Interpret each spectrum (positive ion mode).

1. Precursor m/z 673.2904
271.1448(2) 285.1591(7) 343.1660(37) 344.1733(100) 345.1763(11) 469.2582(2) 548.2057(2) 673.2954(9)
No annotation. Retention time: 3.4 min.

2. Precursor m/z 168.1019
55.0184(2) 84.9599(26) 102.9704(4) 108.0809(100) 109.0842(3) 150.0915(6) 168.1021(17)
Ion C9H14NO2+, likely [M+H]+ of C9H13NO2; structure open. Retention time: 3.4 min.
Assigned peaks: 168.1021 precursor; 150.0915 C9H12NO+ (loss of H2O); 108.0809 C7H10N+ (loss of C2H4O2)

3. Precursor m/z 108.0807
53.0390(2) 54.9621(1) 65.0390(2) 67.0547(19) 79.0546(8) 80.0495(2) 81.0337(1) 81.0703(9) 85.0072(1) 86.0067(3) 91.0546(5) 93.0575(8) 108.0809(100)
The ion is C7H10N+. Retention time: 3.4 min.
Assigned peaks: 108.0809 precursor; 93.0575 C6H7N+•; 91.0546 C7H7+ (loss of NH3); 81.0703 C6H9+ (loss of HCN); 80.0495 C5H6N+ (loss of C2H4); 79.0546 C6H7+ (loss of CH3N); 67.0547 C5H7+ (loss of C2H3N); 65.0390 C5H5+ (loss of C2H5N); 53.0390 C4H5+ (loss of C3H5N)

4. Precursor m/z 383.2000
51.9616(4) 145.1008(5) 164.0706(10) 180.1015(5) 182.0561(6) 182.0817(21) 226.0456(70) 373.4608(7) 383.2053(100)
Not annotated. Retention time: 3.5 min.

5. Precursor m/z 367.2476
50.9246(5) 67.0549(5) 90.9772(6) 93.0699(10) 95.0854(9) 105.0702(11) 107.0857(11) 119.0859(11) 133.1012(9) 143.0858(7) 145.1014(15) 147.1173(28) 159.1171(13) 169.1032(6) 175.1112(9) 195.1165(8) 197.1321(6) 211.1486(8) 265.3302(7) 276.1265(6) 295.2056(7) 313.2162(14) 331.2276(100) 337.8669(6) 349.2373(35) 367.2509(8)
Ion C21H35O5+, likely [M+H]+ of C21H34O5; structure open. Retention time: 3.5 min.
Chance of each structure for C21H34O5 [M+H]+: 0.32 Cortolone, CC12CCC(O)CC1CCC1C2C(=O)CC2(C)C1CCC2(O)C(O)CO; 0.05 15(R)-15-methyl Prostaglandin D2, CCCCCC(C)(O)C=CC1C(=O)CC(O)C1CC=CCCCC(=O)O; 0.63 something else
Assigned peaks: 367.2509 precursor; 349.2373 C21H33O4+ (loss of H2O); 331.2276 C21H31O3+ (loss of 2 H2O); 313.2162 C21H29O2+ (loss of 3 H2O); 295.2056 C21H27O+ (loss of H8O4); 197.1321 C15H17+; 195.1165 C15H15+; 175.1112 C12H15O+; 159.1171 C12H15+; 147.1173 C11H15+; 145.1014 C11H13+; 143.0858 C11H11+; 133.1012 C10H13+; 119.0859 C9H11+; 107.0857 C8H11+; 105.0702 C8H9+; 95.0854 C7H11+; 93.0699 C7H9+; 67.0549 C5H7+

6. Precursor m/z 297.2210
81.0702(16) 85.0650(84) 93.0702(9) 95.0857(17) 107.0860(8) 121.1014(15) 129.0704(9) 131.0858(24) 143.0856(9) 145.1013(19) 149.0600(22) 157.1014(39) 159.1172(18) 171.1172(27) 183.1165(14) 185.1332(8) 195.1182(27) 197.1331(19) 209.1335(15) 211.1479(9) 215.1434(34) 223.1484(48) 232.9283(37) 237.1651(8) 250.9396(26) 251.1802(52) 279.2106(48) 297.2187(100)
Unknown. Retention time: 3.5 min.

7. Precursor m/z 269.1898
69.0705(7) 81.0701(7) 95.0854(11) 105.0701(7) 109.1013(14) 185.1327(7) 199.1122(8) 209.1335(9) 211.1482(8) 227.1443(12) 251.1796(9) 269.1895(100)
The ion is C19H25O+. Retention time: 3.5 min.
Assigned peaks: 269.1895 precursor; 251.1796 C19H23+ (loss of H2O); 227.1443 C16H19O+ (loss of C3H6); 211.1482 C16H19+ (loss of C3H6O); 209.1335 C16H17+ (loss of C3H8O); 199.1122 C14H15O+ (loss of C5H10); 185.1327 C14H17+ (loss of C5H8O); 109.1013 C8H13+; 105.0701 C8H9+; 95.0854 C7H11+; 81.0701 C6H9+; 69.0705 C5H9+

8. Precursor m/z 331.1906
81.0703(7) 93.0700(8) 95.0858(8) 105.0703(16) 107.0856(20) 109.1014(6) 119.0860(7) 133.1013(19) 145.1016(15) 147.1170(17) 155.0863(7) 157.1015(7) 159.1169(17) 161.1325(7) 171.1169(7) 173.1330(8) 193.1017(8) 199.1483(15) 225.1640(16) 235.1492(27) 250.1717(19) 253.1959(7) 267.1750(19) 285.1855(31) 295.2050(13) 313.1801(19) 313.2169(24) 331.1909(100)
The ion is C20H27O4+. Retention time: 3.5 min.
Assigned peaks: 331.1909 precursor; 313.1801 C20H25O3+ (loss of H2O); 285.1855 C19H25O2+ (loss of CH2O2); 267.1750 C19H23O+ (loss of CH2O2 + H2O); 253.1959 C19H25+ (loss of CH2O4); 250.1717 C19H22+•; 235.1492 C18H19+ (loss of C2H8O4); 225.1640 C17H21+; 199.1483 C15H19+; 173.1330 C13H17+; 171.1169 C13H15+; 161.1325 C12H17+; 159.1169 C12H15+; 157.1015 C12H13+; 155.0863 C12H11+; 147.1170 C11H15+; 145.1016 C11H13+; 133.1013 C10H13+; 119.0860 C9H11+; 109.1014 C8H13+; 107.0856 C8H11+; 105.0703 C8H9+; 95.0858 C7H11+; 93.0700 C7H9+; 81.0703 C6H9+

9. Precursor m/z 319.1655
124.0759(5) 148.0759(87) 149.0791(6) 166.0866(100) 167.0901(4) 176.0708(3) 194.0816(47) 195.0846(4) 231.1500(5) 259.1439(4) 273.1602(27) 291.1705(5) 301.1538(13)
Ion C17H23N2O4+, likely [M+H]+ of C17H22N2O4; structure open. Retention time: 3.5 min.
Assigned peaks: 301.1538 C17H21N2O3+ (loss of H2O); 291.1705 C16H23N2O3+ (loss of CO); 273.1602 C16H21N2O2+ (loss of CH2O2); 259.1439 C15H19N2O2+ (loss of C2H4O2); 231.1500 C14H19N2O+ (loss of C3H4O3); 194.0816 C10H12NO3+; 166.0866 C9H12NO2+; 148.0759 C9H10NO+; 124.0759 C7H10NO+

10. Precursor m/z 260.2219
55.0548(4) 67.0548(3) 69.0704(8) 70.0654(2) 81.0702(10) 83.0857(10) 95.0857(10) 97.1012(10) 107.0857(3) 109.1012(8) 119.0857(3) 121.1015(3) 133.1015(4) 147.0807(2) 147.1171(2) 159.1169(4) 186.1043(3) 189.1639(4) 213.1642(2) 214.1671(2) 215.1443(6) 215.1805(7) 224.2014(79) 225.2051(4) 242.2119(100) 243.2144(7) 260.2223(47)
Ion C14H30NO3+, likely [M+H]+ of C14H29NO3; structure open. Retention time: 3.5 min.
Assigned peaks: 260.2223 precursor; 242.2119 C14H28NO2+ (loss of H2O); 224.2014 C14H26NO+ (loss of 2 H2O); 189.1639 C14H21+ (loss of H9NO3); 133.1015 C10H13+; 109.1012 C8H13+; 97.1012 C7H13+; 95.0857 C7H11+; 83.0857 C6H11+; 81.0702 C6H9+; 69.0704 C5H9+

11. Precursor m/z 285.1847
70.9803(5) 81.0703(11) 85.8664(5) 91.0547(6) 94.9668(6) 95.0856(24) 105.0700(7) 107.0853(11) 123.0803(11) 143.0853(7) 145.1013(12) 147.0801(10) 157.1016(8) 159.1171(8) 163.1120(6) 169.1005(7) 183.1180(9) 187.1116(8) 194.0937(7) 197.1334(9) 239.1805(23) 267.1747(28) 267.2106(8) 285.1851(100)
The ion is C19H25O2+. Retention time: 3.6 min.
Assigned peaks: 285.1851 precursor; 267.1747 C19H23O+ (loss of H2O); 239.1805 C18H23+ (loss of CH2O2); 197.1334 C15H17+ (loss of C4H8O2); 187.1116 C13H15O+ (loss of C6H10O); 183.1180 C14H15+; 169.1005 C13H13+; 163.1120 C11H15O+; 159.1171 C12H15+; 157.1016 C12H13+; 147.0801 C10H11O+; 145.1013 C11H13+; 143.0853 C11H11+; 123.0803 C8H11O+; 107.0853 C8H11+; 105.0700 C8H9+; 95.0856 C7H11+; 91.0547 C7H7+; 81.0703 C6H9+

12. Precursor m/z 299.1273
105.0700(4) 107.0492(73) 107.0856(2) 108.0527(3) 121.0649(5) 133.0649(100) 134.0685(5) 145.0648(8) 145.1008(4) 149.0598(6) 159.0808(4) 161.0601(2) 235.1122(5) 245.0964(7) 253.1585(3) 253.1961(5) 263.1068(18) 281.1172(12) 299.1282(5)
[M+H]+, C18H18O4, O=C1OCC(Cc2cccc(O)c2)C1Cc1cccc(O)c1, Enterolactone [level 2]. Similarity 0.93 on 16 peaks. Retention time: 3.6 min.
Assigned peaks: 299.1282 precursor; 281.1172 C18H17O3+ (loss of H2O); 263.1068 C18H15O2+ (loss of 2 H2O); 245.0964 C18H13O+ (loss of 3 H2O); 235.1122 C17H15O+ (loss of CH2O2 + H2O); 161.0601 C10H9O2+; 159.0808 C11H11O+; 149.0598 C9H9O2+; 145.0648 C10H9O+; 133.0649 C9H9O+; 121.0649 C8H9O+; 107.0492 C7H7O+; 105.0700 C8H9+

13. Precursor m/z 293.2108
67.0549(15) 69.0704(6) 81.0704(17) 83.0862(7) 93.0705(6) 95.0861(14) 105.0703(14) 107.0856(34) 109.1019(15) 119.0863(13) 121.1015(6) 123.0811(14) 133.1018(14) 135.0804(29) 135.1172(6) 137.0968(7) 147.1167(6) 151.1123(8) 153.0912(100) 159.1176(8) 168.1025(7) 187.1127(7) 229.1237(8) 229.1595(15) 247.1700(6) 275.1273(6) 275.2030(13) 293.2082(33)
The ion is C18H29O3+. Retention time: 3.6 min.
Assigned peaks: 293.2082 precursor; 247.1700 C16H23O2+ (loss of C2H6O); 229.1595 C16H21O+ (loss of C2H8O2); 159.1176 C12H15+; 153.0912 C9H13O2+; 151.1123 C10H15O+; 147.1167 C11H15+; 137.0968 C9H13O+; 135.1172 C10H15+; 135.0804 C9H11O+; 133.1018 C10H13+; 123.0811 C8H11O+; 121.1015 C9H13+; 119.0863 C9H11+; 109.1019 C8H13+; 107.0856 C8H11+; 105.0703 C8H9+; 95.0861 C7H11+; 93.0705 C7H9+; 83.0862 C6H11+; 81.0704 C6H9+; 69.0704 C5H9+; 67.0549 C5H7+

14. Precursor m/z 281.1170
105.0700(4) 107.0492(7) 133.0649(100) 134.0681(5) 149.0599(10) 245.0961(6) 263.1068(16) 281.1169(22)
The ion is C18H17O3+. Retention time: 3.6 min.
Chance of each structure for C18H18O4 [M+H-H2O]+: 0.30 Enterolactone, O=C1OCC(Cc2cccc(O)c2)C1Cc1cccc(O)c1; 0.70 something else
Assigned peaks: 281.1169 precursor; 263.1068 C18H15O2+ (loss of H2O); 245.0961 C18H13O+ (loss of 2 H2O); 149.0599 C9H9O2+; 133.0649 C9H9O+; 107.0492 C7H7O+

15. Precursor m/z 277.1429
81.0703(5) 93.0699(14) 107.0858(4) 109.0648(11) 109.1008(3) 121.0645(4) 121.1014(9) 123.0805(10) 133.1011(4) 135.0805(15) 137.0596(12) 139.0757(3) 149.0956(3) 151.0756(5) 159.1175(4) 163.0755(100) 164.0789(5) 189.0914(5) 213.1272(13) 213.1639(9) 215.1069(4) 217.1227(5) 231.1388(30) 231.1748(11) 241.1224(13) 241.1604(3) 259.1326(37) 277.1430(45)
The ion is C16H21O4+. Retention time: 3.6 min.
Assigned peaks: 277.1430 precursor; 259.1326 C16H19O3+ (loss of H2O); 241.1224 C16H17O2+ (loss of 2 H2O); 231.1388 C15H19O2+ (loss of CH2O2); 217.1227 C14H17O2+ (loss of C2H4O2); 215.1069 C14H15O2+ (loss of C2H6O2); 213.1272 C15H17O+ (loss of CH2O2 + H2O); 189.0914 C12H13O2+ (loss of C4H8O2); 163.0755 C10H11O2+; 159.1175 C12H15+; 151.0756 C9H11O2+; 137.0596 C8H9O2+; 135.0805 C9H11O+; 123.0805 C8H11O+; 121.1014 C9H13+; 109.0648 C7H9O+; 93.0699 C7H9+; 81.0703 C6H9+

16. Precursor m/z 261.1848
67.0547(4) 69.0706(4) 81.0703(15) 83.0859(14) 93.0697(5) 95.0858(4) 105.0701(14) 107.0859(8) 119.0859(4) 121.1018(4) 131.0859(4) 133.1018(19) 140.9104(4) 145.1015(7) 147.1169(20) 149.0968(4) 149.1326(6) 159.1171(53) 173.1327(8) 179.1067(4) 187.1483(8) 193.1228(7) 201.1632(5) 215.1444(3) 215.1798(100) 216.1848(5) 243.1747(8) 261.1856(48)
The ion is C17H25O2+. Retention time: 3.6 min.
Assigned peaks: 261.1856 precursor; 243.1747 C17H23O+ (loss of H2O); 215.1798 C16H23+ (loss of CH2O2); 201.1632 C15H21+ (loss of C2H4O2); 193.1228 C12H17O2+ (loss of C5H8); 187.1483 C14H19+ (loss of C3H6O2); 179.1067 C11H15O2+ (loss of C6H10); 173.1327 C13H17+ (loss of C4H8O2); 159.1171 C12H15+; 149.1326 C11H17+; 149.0968 C10H13O+; 147.1169 C11H15+; 145.1015 C11H13+; 133.1018 C10H13+; 131.0859 C10H11+; 121.1018 C9H13+; 107.0859 C8H11+; 105.0701 C8H9+; 95.0858 C7H11+; 93.0697 C7H9+; 83.0859 C6H11+; 81.0703 C6H9+; 69.0706 C5H9+; 67.0547 C5H7+

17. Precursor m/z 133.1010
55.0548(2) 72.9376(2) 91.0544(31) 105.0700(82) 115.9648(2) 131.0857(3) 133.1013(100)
The ion is C10H13+. Retention time: 3.6 min.
Assigned peaks: 133.1013 precursor; 105.0700 C8H9+ (loss of C2H4); 91.0544 C7H7+ (loss of C3H6)

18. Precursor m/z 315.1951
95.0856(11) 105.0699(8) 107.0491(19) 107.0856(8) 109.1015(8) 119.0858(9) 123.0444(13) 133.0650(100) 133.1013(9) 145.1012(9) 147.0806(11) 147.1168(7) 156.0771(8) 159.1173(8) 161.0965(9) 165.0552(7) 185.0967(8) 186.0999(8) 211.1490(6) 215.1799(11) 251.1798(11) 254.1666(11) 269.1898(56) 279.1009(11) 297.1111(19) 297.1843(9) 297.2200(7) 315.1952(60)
The ion is C20H27O3+. Retention time: 3.6 min.
Assigned peaks: 315.1952 precursor; 297.1843 C20H25O2+ (loss of H2O); 269.1898 C19H25O+ (loss of CH2O2); 254.1666 C18H22O+•; 251.1798 C19H23+ (loss of CH2O2 + H2O); 215.1799 C16H23+; 211.1490 C16H19+; 185.0967 C13H13O+; 165.0552 C9H9O3+; 161.0965 C11H13O+; 159.1173 C12H15+; 147.1168 C11H15+; 147.0806 C10H11O+; 145.1012 C11H13+; 133.1013 C10H13+; 133.0650 C9H9O+; 123.0444 C7H7O2+; 119.0858 C9H11+; 109.1015 C8H13+; 107.0856 C8H11+; 107.0491 C7H7O+; 105.0699 C8H9+; 95.0856 C7H11+

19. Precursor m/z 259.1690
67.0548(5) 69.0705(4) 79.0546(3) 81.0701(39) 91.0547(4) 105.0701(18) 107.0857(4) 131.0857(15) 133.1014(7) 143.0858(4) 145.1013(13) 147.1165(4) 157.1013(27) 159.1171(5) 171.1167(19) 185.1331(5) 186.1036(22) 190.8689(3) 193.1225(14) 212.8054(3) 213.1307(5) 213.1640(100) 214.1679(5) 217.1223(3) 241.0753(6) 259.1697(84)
Ion C17H23O2+, likely [M+H]+ of C17H22O2; structure open. Retention time: 3.7 min.
Chance of each structure for C17H22O2 [M+H]+: 0.13 C=C1CCC2C(OC(=O)C23CC3C)C2C(=C)CCC12; 0.04 C=C1CCC2C(=CCC)C(=O)OC2C2C(=C)CCC12; 0.83 something else
Assigned peaks: 259.1697 precursor; 213.1640 C16H21+ (loss of CH2O2); 193.1225 C12H17O2+ (loss of C5H6); 186.1036 C13H14O+•; 185.1331 C14H17+ (loss of C3H6O2); 171.1167 C13H15+ (loss of C4H8O2); 159.1171 C12H15+; 157.1013 C12H13+; 147.1165 C11H15+; 145.1013 C11H13+; 133.1014 C10H13+; 131.0857 C10H11+; 105.0701 C8H9+; 91.0547 C7H7+; 81.0701 C6H9+; 67.0548 C5H7+

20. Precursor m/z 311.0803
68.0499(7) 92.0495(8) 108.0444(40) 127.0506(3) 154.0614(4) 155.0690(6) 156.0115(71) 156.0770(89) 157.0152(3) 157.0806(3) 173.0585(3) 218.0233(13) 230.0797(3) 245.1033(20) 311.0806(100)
[M+H]+, C12H14N4O4S, COc1cc(NS(=O)(=O)c2ccc(N)cc2)nc(OC)n1, Sulfadimethoxine [level 2] Could also be Sulfadoxine (COc1ncnc(NS(=O)(=O)c2ccc(N)cc2)c1OC). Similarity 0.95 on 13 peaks. Retention time: 3.7 min.
Assigned peaks: 311.0806 precursor; 245.1033 C12H13N4O2+ (loss of H2O2S); 218.0233 C6H8N3O4S+ (loss of C6H7N); 156.0770 C6H10N3O2+; 156.0115 C6H6NO2S+; 154.0614 C6H8N3O2+; 127.0506 C5H7N2O2+; 108.0444 C6H6NO+; 92.0495 C6H6N+

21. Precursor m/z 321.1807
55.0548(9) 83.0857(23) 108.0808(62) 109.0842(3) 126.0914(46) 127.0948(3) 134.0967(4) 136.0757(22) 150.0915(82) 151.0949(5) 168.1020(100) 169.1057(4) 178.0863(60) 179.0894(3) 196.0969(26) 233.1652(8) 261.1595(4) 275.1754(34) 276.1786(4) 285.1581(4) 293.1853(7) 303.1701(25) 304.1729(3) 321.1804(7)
Ion C17H25N2O4+, likely [M+H]+ of C17H24N2O4; structure open. Retention time: 3.7 min.
Assigned peaks: 321.1804 precursor; 303.1701 C17H23N2O3+ (loss of H2O); 293.1853 C16H25N2O3+ (loss of CO); 275.1754 C16H23N2O2+ (loss of CH2O2); 261.1595 C15H21N2O2+ (loss of C2H4O2); 233.1652 C14H21N2O+ (loss of C3H4O3); 196.0969 C10H14NO3+; 178.0863 C10H12NO2+; 168.1020 C9H14NO2+; 150.0915 C9H12NO+; 136.0757 C8H10NO+; 134.0967 C9H12N+; 126.0914 C7H12NO+; 108.0808 C7H10N+; 83.0857 C6H11+; 55.0548 C4H7+

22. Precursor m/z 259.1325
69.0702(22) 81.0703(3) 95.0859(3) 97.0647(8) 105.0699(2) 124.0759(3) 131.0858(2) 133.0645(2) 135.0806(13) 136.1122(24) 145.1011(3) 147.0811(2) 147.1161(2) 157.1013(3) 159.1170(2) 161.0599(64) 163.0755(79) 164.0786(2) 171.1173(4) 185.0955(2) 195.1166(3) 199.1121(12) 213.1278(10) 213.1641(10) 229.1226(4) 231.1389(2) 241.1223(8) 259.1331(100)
The ion is C16H19O3+. Retention time: 3.7 min.
Assigned peaks: 259.1331 precursor; 241.1223 C16H17O2+ (loss of H2O); 229.1226 C15H17O2+ (loss of CH2O); 213.1278 C15H17O+ (loss of CH2O2); 199.1121 C14H15O+ (loss of C2H4O2); 171.1173 C13H15+ (loss of C3H4O3); 163.0755 C10H11O2+ (loss of C6H8O); 161.0599 C10H9O2+ (loss of C6H10O); 135.0806 C9H11O+; 97.0647 C6H9O+; 69.0702 C5H9+

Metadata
Sample origin: Rattus norvegicus
Mass spectrometer: Q Exactive
Preparation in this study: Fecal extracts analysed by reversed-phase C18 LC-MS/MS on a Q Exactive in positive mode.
Run details: setting: chronic disruption of rhythms; material: feces; treatment: prebiotic diet
Data set: ONR Primary - Rat - fecal
